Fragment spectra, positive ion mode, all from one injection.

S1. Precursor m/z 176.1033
m/z 60.0561 intensidad 15
m/z 62.9821 intensidad 6
m/z 70.0655 intensidad 83 [C4H8N+]
m/z 71.0688 intensidad 4
m/z 72.0811 intensidad 3
m/z 80.9480 intensidad 2
m/z 84.0809 intensidad 3
m/z 87.0442 intensidad 6
m/z 98.0601 intensidad 5
m/z 112.0759 intensidad 4
m/z 113.0711 intensidad 63 [C5H9N2O+]
m/z 114.0552 intensidad 13 [C5H8NO2+]
m/z 114.0745 intensidad 4
m/z 115.0868 intensidad 24 [C5H11N2O+]
m/z 116.0708 intensidad 29 [C5H10NO2+]
m/z 130.0978 intensidad 6 [C5H12N3O+]
m/z 158.0925 intensidad 5
m/z 159.0765 intensidad 100 [C6H11N2O3+]
m/z 159.9981 intensidad 3
m/z 160.0798 intensidad 8
m/z 160.9821 intensidad 3
m/z 172.9526 intensidad 3
Neutral formula C6H13N3O3 ([M+H]+); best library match Citrulline, SMILES NC(=O)NCCCC(N)C(=O)O. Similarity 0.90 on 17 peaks. Retention time: 0.3 min.

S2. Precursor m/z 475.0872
m/z 79.0544 intensidad 3
m/z 89.9348 intensidad 3
m/z 95.0855 intensidad 3
m/z 97.0649 intensidad 6 [C6H9O+]
m/z 101.0598 intensidad 3
m/z 109.0650 intensidad 4 [C7H9O+]
m/z 115.0756 intensidad 3
m/z 120.0810 intensidad 3
m/z 121.1016 intensidad 4
m/z 123.0807 intensidad 11
m/z 124.8571 intensidad 2
m/z 126.0224 intensidad 3
m/z 137.0965 intensidad 3
m/z 169.0863 intensidad 6
m/z 181.9137 intensidad 3
m/z 182.9178 intensidad 2
m/z 226.8983 intensidad 3
m/z 229.2351 intensidad 3
m/z 235.8149 intensidad 3
m/z 299.0551 intensidad 100 [C16H11O6+]
m/z 300.0582 intensidad 16
m/z 301.0711 intensidad 12 [C16H13O6+]
The ion is C22H19O12+. Estimated probability 0.99. Retention time: 3.1 min.

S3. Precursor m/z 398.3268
m/z 57.0704 intensidad 4 [C4H9+]
m/z 60.0812 intensidad 12 [C3H10N+]
m/z 69.0703 intensidad 4 [C5H9+]
m/z 71.0858 intensidad 5 [C5H11+]
m/z 81.0701 intensidad 5 [C6H9+]
m/z 83.0856 intensidad 3 [C6H11+]
m/z 85.0286 intensidad 100 [C4H5O2+]
m/z 89.0599 intensidad 4
m/z 90.9765 intensidad 3
m/z 95.0856 intensidad 5 [C7H11+]
m/z 97.0650 intensidad 4
m/z 101.0599 intensidad 3
m/z 109.1015 intensidad 6 [C8H13+]
m/z 113.0600 intensidad 4
m/z 121.1015 intensidad 3 [C9H13+]
m/z 123.0807 intensidad 6
m/z 129.0550 intensidad 4
m/z 133.0612 intensidad 3
m/z 144.1021 intensidad 4 [C7H14NO2+]
m/z 149.1329 intensidad 3
m/z 347.2581 intensidad 3
m/z 398.3268 intensidad 31 [precursor]
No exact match. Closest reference: CAR 18:2 ([M+H]+ 424.3421), shifted by -26.0157 (-C2H2). Ion C23H44NO4+, neutral C23H43NO4. The formula is firmer than the structure. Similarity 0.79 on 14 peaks. Retention time: 5.0 min.

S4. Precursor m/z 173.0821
m/z 52.0187 intensidad 1
m/z 65.0264 intensidad 19 [C4H3N+•]
m/z 68.0372 intensidad 3
m/z 91.0291 intensidad 3
m/z 92.0369 intensidad 100 [C5H4N2+•]
m/z 93.0403 intensidad 2
m/z 93.0448 intensidad 3
m/z 94.0526 intensidad 3
m/z 96.0319 intensidad 3
m/z 100.1121 intensidad 3
m/z 106.0527 intensidad 13 [C6H6N2+•]
m/z 110.0476 intensidad 3
m/z 111.0554 intensidad 10
m/z 132.0560 intensidad 9 [C7H6N3+]
m/z 133.0638 intensidad 69 [C7H7N3+•]
m/z 134.0715 intensidad 6 [C7H8N3+]
m/z 135.0794 intensidad 1
m/z 136.0509 intensidad 1
m/z 147.0793 intensidad 15 [C8H9N3+•]
m/z 150.0665 intensidad 1
m/z 159.0666 intensidad 2
m/z 173.0833 intensidad 8 [precursor]
The ion is C9H9N4+. Possibly formed in the source. Estimated probability 0.92. Retention time: 7.5 min.

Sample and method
Organism or sample type: Mus musculus
MS platform: Q Exactive
Preparation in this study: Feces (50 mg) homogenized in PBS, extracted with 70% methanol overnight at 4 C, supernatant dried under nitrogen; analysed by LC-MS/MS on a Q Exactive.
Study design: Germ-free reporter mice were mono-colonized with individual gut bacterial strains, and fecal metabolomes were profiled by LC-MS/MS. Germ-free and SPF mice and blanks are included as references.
Material: feces
Treatment: mono-colonized with Enterococcus faecalis
Dataset: Mono-Colonized GF Reporter Mice
